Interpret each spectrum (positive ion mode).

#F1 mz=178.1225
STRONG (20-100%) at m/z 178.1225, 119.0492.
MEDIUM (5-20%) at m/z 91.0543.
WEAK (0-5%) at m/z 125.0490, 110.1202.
The ion is C11H16NO+. Confidence 1.00. Observed at 4.4 min.
Peak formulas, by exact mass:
  m/z 91.0543 C7H7+ (loss of C4H9NO)
  m/z 119.0492 C8H7O+ (loss of C3H9N)
  m/z 178.1225 C11H16NO+ precursor

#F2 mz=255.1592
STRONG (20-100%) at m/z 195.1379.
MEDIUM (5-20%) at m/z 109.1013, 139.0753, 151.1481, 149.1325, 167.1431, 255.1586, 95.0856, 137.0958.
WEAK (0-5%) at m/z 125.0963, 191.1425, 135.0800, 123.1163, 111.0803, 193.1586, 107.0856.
The ion is C14H23O4+. Confidence 0.99. Observed at 3.9 min.
Peak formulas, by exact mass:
  m/z 95.0856 C7H11+
  m/z 109.1013 C8H13+
  m/z 137.0958 C9H13O+
  m/z 139.0753 C8H11O2+
  m/z 149.1325 C11H17+
  m/z 151.1481 C11H19+
  m/z 167.1431 C11H19O+ (loss of C3H4O3)
  m/z 195.1379 C12H19O2+ (loss of C2H4O2)
  m/z 255.1586 C14H23O4+ precursor

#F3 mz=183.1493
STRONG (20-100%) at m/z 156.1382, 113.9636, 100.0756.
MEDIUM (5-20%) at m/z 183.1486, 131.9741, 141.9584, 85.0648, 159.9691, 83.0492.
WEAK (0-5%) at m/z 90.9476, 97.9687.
Ion C10H19N2O+, likely [M+H]+ of C10H18N2O; structure open. Confidence 0.95. Observed at 3.0 min.
Peak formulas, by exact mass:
  m/z 83.0492 C5H7O+
  m/z 85.0648 C5H9O+ (loss of C5H10N2)
  m/z 100.0756 C5H10NO+ (loss of C5H9N)
  m/z 156.1382 C9H18NO+ (loss of HCN)
  m/z 183.1486 C10H19N2O+ precursor

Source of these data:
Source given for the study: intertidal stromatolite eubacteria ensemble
Mass spectrometer: Q Exactive
Study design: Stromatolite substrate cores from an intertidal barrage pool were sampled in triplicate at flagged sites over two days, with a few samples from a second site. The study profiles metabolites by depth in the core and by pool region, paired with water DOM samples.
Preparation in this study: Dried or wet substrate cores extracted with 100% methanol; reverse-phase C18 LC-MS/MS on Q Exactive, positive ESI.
Time: day 1
Extract: methanol (100%)
Core depth: top
Material: stromatolite substrate core
Method: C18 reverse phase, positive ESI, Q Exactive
Setting: Inflow of pool
Data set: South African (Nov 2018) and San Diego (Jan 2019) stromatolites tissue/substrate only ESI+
